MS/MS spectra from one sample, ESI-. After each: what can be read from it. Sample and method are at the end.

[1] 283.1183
57.0343,3
59.0137,21 C2H3O2-
69.0345,10 C4H5O-
71.0137,6 C3H3O2-
79.0552,61 C6H7-
81.0345,5 C5H5O-
83.0502,8 C5H7O-
95.0502,25 C6H7O-
97.0293,4 C5H5O2-
97.0658,100 C6H9O-
98.0693,4
101.0242,3
107.0503,6 C7H7O-
109.0659,3
110.0372,4
123.0454,3
125.0608,21 C7H9O2-
141.0558,30 C7H9O3-
177.1282,3
239.1287,54 C13H19O4-
240.1324,4
283.1187,55 precursor
Annotation: Ion formula C14H19O6-; adduct and structure open. (p = 0.99). Collision energy 27.5.

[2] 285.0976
72.9930,5 C2HO3-
121.0293,2 C7H5O2-
123.0449,2 C7H7O2-
137.0242,8 C7H5O3-
152.0476,4
153.0563,2
161.0240,2
163.0399,5 C9H7O3-
165.0553,5 C9H9O3-
178.0631,3
179.0347,40 C9H7O4-
184.0377,2
191.0349,5 C10H7O4-
193.0503,13 C10H9O4-
194.0581,29 C10H10O4-•
205.0502,4 C11H9O4-
206.0583,2
209.0816,51 C11H13O4-
210.0844,3
221.0824,2
237.0769,3 C12H13O5-
285.0976,100 precursor
Annotation: C13H17O7-; most likely C13H18O7 as [M-H]-. No structure assigned. (p = 0.93). Collision energy 27.5.

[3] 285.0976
72.9931,6 C2HO3-
121.0295,3 C7H5O2-
137.0243,7 C7H5O3-
152.0481,5
153.0553,2
161.0242,2
163.0398,6 C9H7O3-
165.0555,5 C9H9O3-
178.0632,4
179.0347,41 C9H7O4-
180.0387,2
184.0375,3
191.0347,5 C10H7O4-
193.0503,14 C10H9O4-
194.0581,27 C10H10O4-•
205.0503,5 C11H9O4-
206.0587,2
207.0653,2
209.0816,56 C11H13O4-
210.0855,3
221.0817,2
285.0975,100 precursor
Annotation: C13H17O7-; most likely C13H18O7 as [M-H]-. No structure assigned. (p = 0.93). Collision energy 27.5.

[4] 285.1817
59.0137,100 C2H3O2-
83.0500,4 C5H7O-
119.0502,14 C8H7O-
120.9965,24
163.0401,4
179.0349,9
193.0502,3
194.0580,6
209.0817,11
225.1606,13 C12H21N2O2-
Annotation: Ion formula C14H25N2O4-; adduct and structure open. (p = 0.99). Collision energy 27.5.
Possible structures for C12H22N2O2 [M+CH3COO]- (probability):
  1,8-diazacyclotetradecane-2,7-dione, O=C1CCCCC(=O)NCCCCCCN1, p=22%
  other, p=78%

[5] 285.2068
59.0137,100 C2H3O2-
111.0815,4 C7H11O-
113.0972,9 C7H13O-
267.1969,2
285.2067,90 precursor
Annotation: Ion formula C16H29O4-; adduct and structure open. (p = 1.00). Collision energy 27.5.

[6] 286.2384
59.0135,1 C2H3O2-
61.9883,2
70.0296,1 C3H4NO-
74.0609,2 C3H8NO-
118.0507,1 C4H8NO3-
240.2331,3 C15H30NO-
242.2119,2
268.2277,1
286.2383,100 precursor
Annotation: Ion formula C16H32NO3-; adduct and structure open. (p = 1.00). Collision energy 27.5.

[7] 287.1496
59.0137,100 C2H3O2-
207.1383,3
209.1178,6
225.1491,5
227.1285,49 C12H19O4-
228.1315,3
269.1390,16
287.1496,94 precursor
Annotation: Ion formula C14H23O6-; adduct and structure open. (p = 1.00). Collision energy 27.5.

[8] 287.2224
70.8918,1
99.0817,2 C6H11O-
129.0916,1 C7H13O2-
141.1284,2 C9H17O-
155.1439,1 C10H19O-
241.2171,1 C15H29O2-
269.2123,3 C16H29O3-
285.2070,1
287.2224,100 precursor
Annotation: Ion formula C16H31O4-; adduct and structure open. Likely class: Fatty Acyls. (p = 1.00). Collision energy 27.5.

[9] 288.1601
59.0137,1
81.0346,2 C5H5O-
92.0507,1
93.0344,1
108.0454,6 C6H6NO-
109.0294,5 C6H5O2-
134.0246,36 C7H4NO2-
135.0327,9 C7H5NO2-•
136.0402,42 C7H6NO2-
137.0244,2 C7H5O3-
137.0437,1
148.0401,1
149.0486,1
176.0349,4 C9H6NO3-
288.1601,100 precursor
Annotation: C17H22NO3-; most likely C17H23NO3 as [M-H]-. No structure assigned. (p = 0.97). Collision energy 27.5.

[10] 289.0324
78.9589,6 O3P-
85.0294,6 C4H5O2-
93.0347,3
96.9600,17
96.9695,13 H2O4P-
120.9967,5
142.9985,3
173.0090,2
191.0559,100 C7H11O6-
192.0595,4
Annotation: C7H14O10P-; most likely C7H15O10P as [M-H]-. No structure assigned. Likely class: Organooxygen compounds. (p = 0.98). Collision energy 27.5.
Possible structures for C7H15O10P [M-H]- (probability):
  O=C(O)C(O)CC(O)C(O)C(O)COP(=O)(O)O (in silico), p=14%
  CC(O)(C(=O)O)C(O)C(O)C(O)COP(=O)(O)O (in silico), p=7%
  other, p=79%

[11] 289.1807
57.0343,3 C3H5O-
59.0138,5 C2H3O2-
65.0396,1 C5H5-
67.0551,2 C5H7-
69.0344,1 C4H5O-
83.0498,2 C5H7O-
93.0346,3 C6H5O-
107.0503,1 C7H7O-
109.0658,11 C7H9O-
111.0815,5 C7H11O-
121.0653,1 C8H9O-
137.0971,2 C9H13O-
167.1075,2 C10H15O2-
177.0918,1 C11H13O2-
177.1282,2 C12H17O-
179.1074,2 C11H15O2-
193.1231,2 C12H17O2-
195.1391,7 C12H19O2-
245.1899,5
271.1698,6
272.1719,1
289.1806,100 precursor
Annotation: C18H25O3-; most likely C18H26O3 as [M-H]-. No structure assigned. Likely class: Fatty Acyls. (p = 0.99). Collision energy 27.5.

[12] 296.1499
60.9930,2
72.0091,6 C2H2NO2-
72.0454,10 C3H6NO-
74.0246,100 C2H4NO2-
84.0453,17 C4H6NO-
104.0353,47 C3H6NO3-
116.0353,13 C4H6NO3-
266.1393,42
267.1425,4
296.1498,49 precursor
Annotation: C15H22NO5-; most likely C15H23NO5 as [M-H]-. No structure assigned. Likely class: Carboxylic acids and derivatives. (p = 0.92). Collision energy 27.5.
Possible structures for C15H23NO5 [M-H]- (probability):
  CCC=CCC1C(=O)CCC1CC(=O)NC(CO)C(=O)O (in silico), p=15%
  other, p=85%

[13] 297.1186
59.0137,100 C2H3O2-
70.0410,3
70.0449,3
71.0138,43 C3H3O2-
72.9930,3 C2HO3-
73.0294,6 C3H5O2-
85.0295,14 C4H5O2-
87.0087,3 C3H3O3-
89.0243,52 C3H5O3-
95.0137,3 C5H3O2-
101.0243,25 C4H5O3-
113.0244,20 C5H5O3-
119.0349,19 C4H7O4-
131.0350,2 C5H7O4-
133.0509,6 C5H9O4-
135.0663,15 C5H11O4-
143.0348,5 C6H7O4-
161.0457,12 C6H9O5-
179.0557,18 C6H11O6-
181.0717,3 C6H13O6-
237.0975,8
297.1185,31 precursor
Annotation: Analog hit: maltitol | OCC(O)C(O)C(OC1OC(CO)C(O)C(O)C1O)C(O)CO | [M-H]- | delta -46.0055 | -CH2O2. Ion C11H21O9-, neutral C11H22O9. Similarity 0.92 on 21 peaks. Collision energy 27.5.

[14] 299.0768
59.0137,11 C2H3O2-
71.0137,6 C3H3O2-
89.0244,8 C3H5O3-
93.0344,4
101.0243,4 C4H5O3-
113.0244,3
119.0349,4
119.0500,4
137.0243,100 C7H5O3-
138.0276,4
299.0803,4 precursor
Annotation: C13H15O8-; most likely C13H16O8 as [M-H]-. No structure assigned. (p = 0.96). Collision energy 27.5.
Possible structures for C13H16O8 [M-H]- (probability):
  O=C(OCC1OC(O)C(O)C(O)C1O)c1ccc(O)cc1, p=22%
  other, p=78%

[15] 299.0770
59.0137,45 C2H3O2-
67.0188,23 C4H3O-
68.9981,16 C3HO2-
71.0137,3
74.0247,3
85.0295,3
89.0244,5 C3H5O3-
91.0553,12 C7H7-
93.0345,5 C6H5O-
101.0244,23 C4H5O3-
111.0087,10 C5H3O3-
111.0450,8 C6H7O2-
119.0502,100 C8H7O-
120.0540,4
121.0294,3
127.0400,48 C6H7O3-
135.0450,7 C8H7O2-
137.0242,9 C7H5O3-
139.0036,22
153.0555,30 C8H9O3-
163.0400,27 C9H7O3-
284.0323,10
Annotation: C13H15O8-; most likely C13H16O8 as [M-H]-. No structure assigned. (p = 0.97). Collision energy 27.5.
Possible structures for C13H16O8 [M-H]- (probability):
  COC(=O)C1=COC(=O)C2C1C(OC(C)=O)C(O)C2(C)O, p=33%
  other, p=67%

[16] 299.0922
59.0137,14 C2H3O2-
71.0138,7 C3H3O2-
89.0244,11 C3H5O3-
101.0242,5 C4H5O3-
107.0500,2
113.0242,3
119.0350,4
119.0500,5 C8H7O-
133.0293,4 C8H5O2-
134.0373,10
135.0451,100 C8H7O2-
136.0484,4
161.0244,3
179.0347,74 C9H7O4-
180.0382,4
299.0917,56 precursor
Annotation: C17H15O5-; most likely C17H16O5 as [M-H]-. No structure assigned. Likely class: Cinnamic acids and derivatives. (p = 0.99). Collision energy 27.5.
Possible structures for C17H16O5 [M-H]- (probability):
  O=C(C=Cc1ccc(O)c(O)c1)OCCc1ccc(O)cc1, p=8%
  O=C(C=Cc1ccc(O)c(O)c1)OCCc1ccccc1O, p=6%
  other, p=86%

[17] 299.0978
58.0060,3
59.0137,75 C2H3O2-
69.9294,6
69.9333,6
71.0137,50 C3H3O2-
73.0294,100 C3H5O2-
85.0295,8 C4H5O2-
88.9877,3
89.0243,52 C3H5O3-
93.0345,5 C6H5O-
99.0090,3
101.0242,43 C4H5O3-
113.0245,14 C5H5O3-
117.0193,28 C4H5O4-
119.0350,25 C4H7O4-
119.0500,19 C8H7O-
131.0349,4
137.0246,8 C7H5O3-
149.0454,3
163.0609,5 C6H11O5-
181.0715,92 C6H13O6-
182.0745,4
Annotation: Ion formula C10H19O10-; adduct and structure open. (p = 0.99). Collision energy 27.5.

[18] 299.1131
58.0060,3
59.0137,100 C2H3O2-
71.0137,55 C3H3O2-
72.9930,4 C2HO3-
83.0137,2 C4H3O2-
85.0294,9 C4H5O2-
87.0086,2 C3H3O3-
89.0243,88 C3H5O3-
95.0137,4 C5H3O2-
101.0243,36 C4H5O3-
113.0243,23 C5H5O3-
119.0350,36 C4H7O4-
119.0500,40 C8H7O-
131.0355,3
137.0605,3 C8H9O2-
143.0349,4
149.0451,2
161.0452,3
179.0557,4
299.1137,6 precursor
Annotation: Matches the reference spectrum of Salidroside. Formula C14H20O7, ion [M-H]-, structure OCC1OC(OCCc2ccc(O)cc2)C(O)C(O)C1O. Isomers are not excluded. Compound class: Organic oxygen compounds / Organooxygen compounds. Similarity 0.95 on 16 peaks. Collision energy 27.5.

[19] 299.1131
58.0058,3
59.0137,100 C2H3O2-
69.9035,3
71.0137,55 C3H3O2-
72.9930,3 C2HO3-
83.0138,2 C4H3O2-
85.0295,10 C4H5O2-
89.0243,79 C3H5O3-
95.0138,4 C5H3O2-
101.0243,32 C4H5O3-
113.0244,25 C5H5O3-
119.0350,32 C4H7O4-
119.0500,37 C8H7O-
131.0346,3
137.0607,3 C8H9O2-
138.0561,4
143.0348,3
149.0452,2
161.0456,3
179.0559,4
299.1126,5 precursor
Annotation: [M-H]- of Salidroside (C14H20O7); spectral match. O(CCc1ccc(O)cc1)C1OC(CO)C(O)C(O)C1O Stereochemistry is not determined. Class: Organic oxygen compounds > Organooxygen compounds. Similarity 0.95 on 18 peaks. Collision energy 27.5.

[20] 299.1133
57.0345,4 C3H5O-
59.0137,4
69.0344,10 C4H5O-
71.0137,96 C3H3O2-
71.0500,2
72.0171,2
115.0036,31 C4H3O4-
139.1127,14 C9H15O-
183.1023,100 C10H15O3-
184.1056,5
Annotation: Ion formula C14H19O7-; adduct and structure open. (p = 0.97). Collision energy 27.5.

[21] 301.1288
71.0137,54 C3H3O2-
115.0036,17 C4H3O4-
139.1127,2
185.1179,100 C10H17O3-
186.1213,6
Annotation: C14H21O7-; most likely C14H22O7 as [M-H]-. No structure assigned. (p = 0.99). Collision energy 27.5.

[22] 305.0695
59.0137,42 C2H3O2-
69.9409,3
79.9576,3
96.9600,100 HO4S-
225.1128,26
305.0696,93 precursor
Annotation: C12H17O7S-; most likely C12H18O7S as [M-H]-. No structure assigned. (p = 1.00). Collision energy 27.5.
Possible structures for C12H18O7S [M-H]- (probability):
  Sulfo jasmonate, O=C(O)CC1CCC(=O)C1CC=CCCOS(=O)(=O)O, p=30%
  CC(C=CCC1C(=O)CCC1CC(=O)O)OS(=O)(=O)O, p=7%
  other, p=63%

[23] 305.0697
59.0137,38 C2H3O2-
96.9600,100 HO4S-
225.1128,24 C12H17O4-
305.0695,85 precursor
Annotation: C12H17O7S-; most likely C12H18O7S as [M-H]-. No structure assigned. (p = 1.00). Collision energy 27.5.
Possible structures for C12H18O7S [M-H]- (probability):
  Sulfo jasmonate, O=C(O)CC1CCC(=O)C1CC=CCCOS(=O)(=O)O, p=30%
  CC(C=CCC1C(=O)CCC1CC(=O)O)OS(=O)(=O)O, p=7%
  other, p=63%

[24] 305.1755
59.0137,12 C2H3O2-
65.0394,4
71.0501,7 C4H7O-
79.0552,14 C6H7-
97.0657,15 C6H9O-
106.0422,8
107.0503,3
120.0581,5
121.0660,5 C8H9O-
123.0811,7 C8H11O-
125.0970,15 C8H13O-
135.0814,100 C9H11O-
136.0847,4
141.0169,6
151.1127,3
185.1178,3
205.1593,7
207.1020,3
249.1490,47
250.1525,3
287.1652,7 C18H23O3-
305.1754,75 precursor
Annotation: Ion formula C18H25O4-; adduct and structure open. (p = 1.00). Collision energy 27.5.

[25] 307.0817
59.0136,2
133.0294,4 C8H5O2-
134.0374,4
135.0451,100 C8H7O2-
136.0482,5
161.0242,7 C9H5O3-
179.0347,96 C9H7O4-
180.0382,6
289.0725,3
307.0815,14 precursor
Annotation: C15H15O7-; most likely C15H16O7 as [M-H]-. No structure assigned. (p = 0.99). Collision energy 27.5.

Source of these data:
Source given for the study: Osmanthus fragrans
MS platform: Q Exactive
Title: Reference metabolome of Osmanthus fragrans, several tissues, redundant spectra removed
